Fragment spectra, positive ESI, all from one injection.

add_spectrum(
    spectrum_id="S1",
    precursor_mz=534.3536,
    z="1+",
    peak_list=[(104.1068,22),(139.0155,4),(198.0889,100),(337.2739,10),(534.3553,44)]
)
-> Ion formula C27H53NO7P+; adduct and structure open. Likely class: Glycerophospholipids. Elutes at 7.6 min.
Peak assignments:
m/z 534.3553 precursor
m/z 337.2739 C21H37O3+
m/z 198.0889 C6H17NO4P+
m/z 104.1068 C5H14NO+
Ranked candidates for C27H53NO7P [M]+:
0.13 CCCCCC=CCC=CCCCCCCCC(=O)OCC(O)COP(=O)(OC)OCC[N+](C)(C)C (in silico)
0.87 something else

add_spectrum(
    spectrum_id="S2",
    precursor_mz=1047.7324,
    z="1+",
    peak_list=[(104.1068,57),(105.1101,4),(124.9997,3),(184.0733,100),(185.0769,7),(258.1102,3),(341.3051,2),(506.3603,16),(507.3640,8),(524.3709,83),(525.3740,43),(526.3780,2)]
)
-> Ion formula C52H109N2O14P2+; adduct and structure open. Likely class: Glycerophospholipids. Elutes at 9.0 min.
Peak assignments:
m/z 184.0733 C5H15NO4P+
m/z 104.1068 C5H14NO+

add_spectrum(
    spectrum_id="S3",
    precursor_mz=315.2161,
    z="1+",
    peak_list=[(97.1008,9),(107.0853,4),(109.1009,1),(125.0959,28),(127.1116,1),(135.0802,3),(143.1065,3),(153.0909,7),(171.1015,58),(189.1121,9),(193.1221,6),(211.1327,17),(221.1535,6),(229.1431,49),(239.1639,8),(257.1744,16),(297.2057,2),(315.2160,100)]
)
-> Best formula C17H30O5 as [M+H]+; not identified further. Elutes at 3.3 min.
Peak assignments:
m/z 315.2160 precursor
m/z 257.1744 C14H25O4+
m/z 239.1639 C14H23O3+
m/z 229.1431 C12H21O4+
m/z 221.1535 C14H21O2+
m/z 211.1327 C12H19O3+
m/z 189.1121 C9H17O4+
m/z 171.1015 C9H15O3+
m/z 153.0909 C9H13O2+
m/z 143.1065 C8H15O2+
m/z 135.0802 C9H11O+
m/z 125.0959 C8H13O+
m/z 107.0853 C8H11+
m/z 97.1008 C7H13+

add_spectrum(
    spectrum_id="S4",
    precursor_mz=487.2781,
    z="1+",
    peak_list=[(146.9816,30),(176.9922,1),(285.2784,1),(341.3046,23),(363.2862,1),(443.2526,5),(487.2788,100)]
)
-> C23H45NaO7P+; most likely C23H45O7P as [M+Na]+. No structure assigned. Likely class: Glycerophospholipids. Elutes at 9.1 min.
Peak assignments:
m/z 487.2788 precursor
m/z 443.2526 C21H41NaO6P+
m/z 341.3046 C21H41O3+
m/z 146.9816 C2H5NaO4P+
Ranked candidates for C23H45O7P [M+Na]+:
0.19 CCCCCCCCCCCCCCCCCC(=O)OCC(O)COP1(=O)OCCO1 (in silico)
0.81 something else

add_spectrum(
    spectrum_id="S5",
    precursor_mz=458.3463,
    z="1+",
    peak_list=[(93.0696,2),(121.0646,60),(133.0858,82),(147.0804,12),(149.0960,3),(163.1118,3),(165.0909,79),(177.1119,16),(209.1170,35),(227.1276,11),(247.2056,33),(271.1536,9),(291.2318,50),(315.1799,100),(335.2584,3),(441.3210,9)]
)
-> C25H48NO6+; most likely C25H44O6 as [M+NH4]+. No structure assigned. Likely class: Benzene and substituted derivatives. Elutes at 6.8 min.
Peak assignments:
m/z 441.3210 C25H45O6+
m/z 315.1799 C16H27O6+
m/z 271.1536 C14H23O5+
m/z 247.2056 C17H27O+
m/z 227.1276 C12H19O4+
m/z 209.1170 C12H17O3+
m/z 165.0909 C10H13O2+
m/z 147.0804 C10H11O+
m/z 121.0646 C8H9O+
Ranked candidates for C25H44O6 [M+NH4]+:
0.43 CCCCCCC(C)(C)c1ccc(OCCOCCOCCOCCOCCO)cc1
0.11 CCCCCCCCCc1ccc(OCCOCCOCCOCCOCCO)cc1
0.04 CCCCCC(C)(CC)c1ccc(OCCOCCOCCOCCOCCO)cc1
0.04 CCC(C)CCC(CC)c1ccc(OCCOCCOCCOCCOCCO)cc1
0.38 something else

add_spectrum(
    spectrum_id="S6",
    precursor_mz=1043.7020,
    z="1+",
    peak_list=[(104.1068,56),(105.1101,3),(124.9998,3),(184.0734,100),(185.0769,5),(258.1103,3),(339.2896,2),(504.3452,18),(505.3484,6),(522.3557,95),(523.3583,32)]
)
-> Ion formula C52H105N2O14P2+; adduct and structure open. Likely class: Glycerophospholipids. Elutes at 7.6 min.
Peak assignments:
m/z 184.0734 C5H15NO4P+
m/z 104.1068 C5H14NO+

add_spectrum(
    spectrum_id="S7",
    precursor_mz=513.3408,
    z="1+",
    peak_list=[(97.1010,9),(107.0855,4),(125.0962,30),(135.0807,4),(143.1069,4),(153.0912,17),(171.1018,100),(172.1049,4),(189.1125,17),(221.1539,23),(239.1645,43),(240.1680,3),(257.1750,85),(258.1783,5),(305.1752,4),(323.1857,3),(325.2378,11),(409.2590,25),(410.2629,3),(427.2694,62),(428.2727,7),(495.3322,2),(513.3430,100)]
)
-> Ion formula probably C28H49O8+. Elutes at 6.9 min.
Peak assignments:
m/z 513.3430 precursor
m/z 427.2694 C23H39O7+
m/z 409.2590 C23H37O6+
m/z 325.2378 C19H33O4+
m/z 257.1750 C14H25O4+
m/z 239.1645 C14H23O3+
m/z 221.1539 C14H21O2+
m/z 189.1125 C9H17O4+
m/z 171.1018 C9H15O3+
m/z 153.0912 C9H13O2+
m/z 135.0807 C9H11O+
m/z 125.0962 C8H13O+
m/z 107.0855 C8H11+
m/z 97.1010 C7H13+

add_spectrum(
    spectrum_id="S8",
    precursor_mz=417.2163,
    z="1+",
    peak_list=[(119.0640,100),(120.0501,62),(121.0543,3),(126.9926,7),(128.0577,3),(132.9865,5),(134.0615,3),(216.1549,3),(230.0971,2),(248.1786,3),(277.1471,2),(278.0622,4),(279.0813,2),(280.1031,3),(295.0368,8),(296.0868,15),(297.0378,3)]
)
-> No annotation. Elutes at 4.2 min.

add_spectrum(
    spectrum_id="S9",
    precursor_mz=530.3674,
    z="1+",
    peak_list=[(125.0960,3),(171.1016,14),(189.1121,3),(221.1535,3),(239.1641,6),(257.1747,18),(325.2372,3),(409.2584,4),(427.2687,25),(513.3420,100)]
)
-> C28H52NO8+; most likely C28H48O8 as [M+NH4]+. No structure assigned. Elutes at 6.9 min.
Peak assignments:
m/z 513.3420 C28H49O8+
m/z 427.2687 C23H39O7+
m/z 257.1747 C14H25O4+
m/z 239.1641 C14H23O3+
m/z 171.1016 C9H15O3+
Ranked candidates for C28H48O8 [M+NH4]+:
0.14 CC1(C)COC(=O)CCCCCCCC(=O)OCC(C)(C)COC(=O)CCCCCCCC(=O)OC1 (in silico)
0.86 something else

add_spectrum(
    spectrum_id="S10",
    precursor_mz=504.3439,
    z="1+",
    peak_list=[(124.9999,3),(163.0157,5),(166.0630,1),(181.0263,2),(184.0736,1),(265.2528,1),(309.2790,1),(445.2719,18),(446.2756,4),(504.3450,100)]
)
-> Ion formula C26H51NO6P+; adduct and structure open. Likely class: Glycerophospholipids. Elutes at 7.7 min.
Peak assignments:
m/z 504.3450 precursor
m/z 445.2719 C23H42O6P+
m/z 265.2528 C18H33O+
m/z 184.0736 C5H15NO4P+
m/z 181.0263 C5H10O5P+
m/z 166.0630 C5H13NO3P+
m/z 163.0157 C5H8O4P+
m/z 124.9999 C2H6O4P+

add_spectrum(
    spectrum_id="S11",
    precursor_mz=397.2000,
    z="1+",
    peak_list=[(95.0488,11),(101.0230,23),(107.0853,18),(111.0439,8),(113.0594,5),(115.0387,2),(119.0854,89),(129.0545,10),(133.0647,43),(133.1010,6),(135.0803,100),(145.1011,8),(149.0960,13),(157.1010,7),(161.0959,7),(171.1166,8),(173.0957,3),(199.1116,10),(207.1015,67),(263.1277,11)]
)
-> Ion formula probably C24H29O5+. Elutes at 5.9 min.
Peak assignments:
m/z 263.1277 C15H19O4+
m/z 207.1015 C12H15O3+
m/z 199.1116 C14H15O+
m/z 171.1166 C13H15+
m/z 161.0959 C11H13O+
m/z 157.1010 C12H13+
m/z 149.0960 C10H13O+
m/z 145.1011 C11H13+
m/z 135.0803 C9H11O+
m/z 133.1010 C10H13+
m/z 133.0647 C9H9O+
m/z 129.0545 C6H9O3+
m/z 119.0854 C9H11+
m/z 113.0594 C6H9O2+
m/z 111.0439 C6H7O2+
m/z 107.0853 C8H11+
m/z 101.0230 C4H5O3+
m/z 95.0488 C6H7O+

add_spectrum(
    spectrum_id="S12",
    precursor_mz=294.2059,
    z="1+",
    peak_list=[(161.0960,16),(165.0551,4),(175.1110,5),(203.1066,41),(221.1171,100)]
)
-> Ion formula C17H28NO3+; adduct and structure open. Likely class: Benzene and substituted derivatives. Elutes at 5.1 min.
Peak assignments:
m/z 221.1171 C13H17O3+
m/z 175.1110 C12H15O+
m/z 161.0960 C11H13O+

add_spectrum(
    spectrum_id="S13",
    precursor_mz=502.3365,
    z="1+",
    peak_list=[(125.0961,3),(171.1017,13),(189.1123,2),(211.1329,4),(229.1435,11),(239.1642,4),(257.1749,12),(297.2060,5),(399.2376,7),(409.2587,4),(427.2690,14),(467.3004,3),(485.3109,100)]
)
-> C26H48NO8+; most likely C26H44O8 as [M+NH4]+. No structure assigned. Elutes at 6.1 min.
Peak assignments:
m/z 485.3109 C26H45O8+
m/z 427.2690 C23H39O7+
m/z 399.2376 C21H35O7+
m/z 297.2060 C17H29O4+
m/z 257.1749 C14H25O4+
m/z 239.1642 C14H23O3+
m/z 229.1435 C12H21O4+
m/z 171.1017 C9H15O3+

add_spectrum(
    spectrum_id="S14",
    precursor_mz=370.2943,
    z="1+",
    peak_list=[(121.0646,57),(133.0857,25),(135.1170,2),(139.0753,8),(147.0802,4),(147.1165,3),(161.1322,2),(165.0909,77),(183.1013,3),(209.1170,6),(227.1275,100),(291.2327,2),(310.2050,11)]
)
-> C21H40NO4+; most likely C21H36O4 as [M+NH4]+. No structure assigned. Likely class: Phenol ethers. Elutes at 7.0 min.
Peak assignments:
m/z 227.1275 C12H19O4+
m/z 165.0909 C10H13O2+
m/z 147.0802 C10H11O+
m/z 139.0753 C8H11O2+
m/z 121.0646 C8H9O+
Ranked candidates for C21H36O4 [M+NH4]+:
0.29 CCCCCCC(C)(C)c1ccc(OCCOCCOCCO)cc1
0.71 something else

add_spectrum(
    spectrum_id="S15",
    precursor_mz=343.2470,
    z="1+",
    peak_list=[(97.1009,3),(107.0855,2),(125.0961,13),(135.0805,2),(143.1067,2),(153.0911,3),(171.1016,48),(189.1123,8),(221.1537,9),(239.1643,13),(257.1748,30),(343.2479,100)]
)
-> Formula only (level 4): C19H34O5, [M+H]+. Elutes at 3.8 min.
Peak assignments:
m/z 343.2479 precursor
m/z 257.1748 C14H25O4+
m/z 239.1643 C14H23O3+
m/z 189.1123 C9H17O4+
m/z 171.1016 C9H15O3+
m/z 153.0911 C9H13O2+
m/z 125.0961 C8H13O+
m/z 97.1009 C7H13+

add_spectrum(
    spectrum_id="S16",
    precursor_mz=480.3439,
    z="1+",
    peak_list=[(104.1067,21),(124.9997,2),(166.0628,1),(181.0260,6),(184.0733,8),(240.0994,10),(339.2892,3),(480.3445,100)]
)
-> C24H51NO6P+; most likely C24H50NO6P as [M+H]+. No structure assigned. Likely class: Glycerophospholipids. Elutes at 8.0 min.
Peak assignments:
m/z 480.3445 precursor
m/z 339.2892 C21H39O3+
m/z 240.0994 C8H19NO5P+
m/z 184.0733 C5H15NO4P+
m/z 181.0260 C5H10O5P+
m/z 166.0628 C5H13NO3P+
m/z 124.9997 C2H6O4P+
m/z 104.1067 C5H14NO+

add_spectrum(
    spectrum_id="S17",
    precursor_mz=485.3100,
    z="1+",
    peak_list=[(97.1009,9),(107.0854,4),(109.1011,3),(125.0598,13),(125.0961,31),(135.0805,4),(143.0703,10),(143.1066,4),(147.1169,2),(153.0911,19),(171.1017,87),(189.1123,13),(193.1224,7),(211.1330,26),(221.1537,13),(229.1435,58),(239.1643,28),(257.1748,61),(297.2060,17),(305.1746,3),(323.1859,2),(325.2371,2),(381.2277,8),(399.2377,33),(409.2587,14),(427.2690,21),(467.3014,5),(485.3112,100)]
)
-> Ion formula probably C26H45O8+. Elutes at 6.2 min.
Peak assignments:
m/z 485.3112 precursor
m/z 467.3014 C26H43O7+
m/z 427.2690 C23H39O7+
m/z 409.2587 C23H37O6+
m/z 399.2377 C21H35O7+
m/z 381.2277 C21H33O6+
m/z 297.2060 C17H29O4+
m/z 257.1748 C14H25O4+
m/z 239.1643 C14H23O3+
m/z 229.1435 C12H21O4+
m/z 221.1537 C14H21O2+
m/z 211.1330 C12H19O3+
m/z 193.1224 C12H17O2+
m/z 189.1123 C9H17O4+
m/z 171.1017 C9H15O3+
m/z 153.0911 C9H13O2+
m/z 143.1066 C8H15O2+
m/z 143.0703 C7H11O3+
m/z 135.0805 C9H11O+
m/z 125.0961 C8H13O+
m/z 125.0598 C7H9O2+
m/z 107.0854 C8H11+
m/z 97.1009 C7H13+

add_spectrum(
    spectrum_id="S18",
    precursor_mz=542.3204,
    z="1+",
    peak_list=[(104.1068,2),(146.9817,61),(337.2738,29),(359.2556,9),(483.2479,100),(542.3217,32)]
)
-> C26H50NNaO7P+; most likely C26H50NO7P as [M+Na]+. No structure assigned. Likely class: Glycerophospholipids. Elutes at 6.6 min.
Peak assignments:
m/z 542.3217 precursor
m/z 483.2479 C23H41NaO7P+
m/z 359.2556 C21H36NaO3+
m/z 337.2738 C21H37O3+
m/z 146.9817 C2H5NaO4P+

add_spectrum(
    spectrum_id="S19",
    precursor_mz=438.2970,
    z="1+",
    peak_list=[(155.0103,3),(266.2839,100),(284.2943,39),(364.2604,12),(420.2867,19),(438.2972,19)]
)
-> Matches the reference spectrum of LPE O-16:1: C21H44NO6P, ion [M+H]+. Compound class: ether lysophosphatidylethanolamine. Elutes at 8.3 min.
Peak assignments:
m/z 438.2972 precursor
m/z 420.2867 C21H43NO5P+
m/z 364.2604 C18H39NO4P+
m/z 284.2943 C18H38NO+
m/z 266.2839 C18H36N+
m/z 155.0103 C3H8O5P+

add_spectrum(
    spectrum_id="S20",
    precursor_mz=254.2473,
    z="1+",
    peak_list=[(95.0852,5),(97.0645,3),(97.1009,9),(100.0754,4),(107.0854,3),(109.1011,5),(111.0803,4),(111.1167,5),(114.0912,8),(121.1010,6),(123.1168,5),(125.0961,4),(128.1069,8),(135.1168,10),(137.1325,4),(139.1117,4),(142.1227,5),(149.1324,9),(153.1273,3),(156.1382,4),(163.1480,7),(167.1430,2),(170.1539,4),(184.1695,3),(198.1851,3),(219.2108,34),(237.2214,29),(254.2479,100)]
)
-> C16H32NO+; most likely C16H31NO as [M+H]+. No structure assigned. Likely class: Fatty Acyls. Elutes at 7.8 min.
Peak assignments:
m/z 254.2479 precursor
m/z 237.2214 C16H29O+
m/z 219.2108 C16H27+
m/z 198.1851 C12H24NO+
m/z 184.1695 C11H22NO+
m/z 170.1539 C10H20NO+
m/z 167.1430 C11H19O+
m/z 156.1382 C9H18NO+
m/z 153.1273 C10H17O+
m/z 142.1227 C8H16NO+
m/z 139.1117 C9H15O+
m/z 137.1325 C10H17+
m/z 135.1168 C10H15+
m/z 128.1069 C7H14NO+
m/z 125.0961 C8H13O+
m/z 123.1168 C9H15+
m/z 121.1010 C9H13+
m/z 114.0912 C6H12NO+
m/z 111.1167 C8H15+
m/z 111.0803 C7H11O+
m/z 109.1011 C8H13+
m/z 107.0854 C8H11+
m/z 100.0754 C5H10NO+
m/z 97.1009 C7H13+
m/z 97.0645 C6H9O+
m/z 95.0852 C7H11+

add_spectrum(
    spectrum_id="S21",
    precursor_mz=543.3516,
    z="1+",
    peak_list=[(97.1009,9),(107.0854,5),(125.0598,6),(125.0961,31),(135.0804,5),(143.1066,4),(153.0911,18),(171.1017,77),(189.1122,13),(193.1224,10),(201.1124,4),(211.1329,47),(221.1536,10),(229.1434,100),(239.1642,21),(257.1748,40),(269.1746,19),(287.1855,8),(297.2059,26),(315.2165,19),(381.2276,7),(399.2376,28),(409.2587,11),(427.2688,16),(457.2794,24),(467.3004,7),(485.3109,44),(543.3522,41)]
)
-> Formula only (level 4): C29H50O9, [M+H]+. Elutes at 4.4 min.
Peak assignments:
m/z 543.3522 precursor
m/z 485.3109 C26H45O8+
m/z 467.3004 C26H43O7+
m/z 457.2794 C24H41O8+
m/z 427.2688 C23H39O7+
m/z 409.2587 C23H37O6+
m/z 399.2376 C21H35O7+
m/z 381.2276 C21H33O6+
m/z 315.2165 C17H31O5+
m/z 297.2059 C17H29O4+
m/z 287.1855 C15H27O5+
m/z 269.1746 C15H25O4+
m/z 257.1748 C14H25O4+
m/z 239.1642 C14H23O3+
m/z 229.1434 C12H21O4+
m/z 221.1536 C14H21O2+
m/z 211.1329 C12H19O3+
m/z 201.1124 C10H17O4+
m/z 193.1224 C12H17O2+
m/z 189.1122 C9H17O4+
m/z 171.1017 C9H15O3+
m/z 153.0911 C9H13O2+
m/z 135.0804 C9H11O+
m/z 125.0961 C8H13O+
m/z 125.0598 C7H9O2+
m/z 107.0854 C8H11+
m/z 97.1009 C7H13+

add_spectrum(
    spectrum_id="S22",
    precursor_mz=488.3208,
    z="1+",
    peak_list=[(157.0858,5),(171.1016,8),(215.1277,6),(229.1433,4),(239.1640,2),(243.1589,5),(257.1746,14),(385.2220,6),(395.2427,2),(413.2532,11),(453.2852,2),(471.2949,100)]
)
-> C25H46NO8+ fits the precursor and fragments; [M+NH4]+ of C25H42O8. Structure not assigned. Elutes at 5.8 min.
Peak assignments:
m/z 471.2949 C25H43O8+
m/z 413.2532 C22H37O7+
m/z 385.2220 C20H33O7+
m/z 257.1746 C14H25O4+
m/z 243.1589 C13H23O4+
m/z 229.1433 C12H21O4+
m/z 215.1277 C11H19O4+
m/z 171.1016 C9H15O3+
m/z 157.0858 C8H13O3+

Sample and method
Organism: Homo sapiens
Study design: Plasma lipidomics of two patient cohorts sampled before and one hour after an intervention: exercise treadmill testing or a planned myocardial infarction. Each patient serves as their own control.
Preparation in this study: Modified Folch chloroform/methanol extraction of 25 µL plasma; reversed-phase CSH C18 LC with positive ESI on an LTQ Orbitrap Velos; Agilent 6560 IM-QTOF also used.
Method: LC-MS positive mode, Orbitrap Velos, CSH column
Material: plasma
Extract: modified Folch chloroform/methanol
Title: From prevention to disease perturbations: A multi-omic assessment of exercise and myocardial infarctions
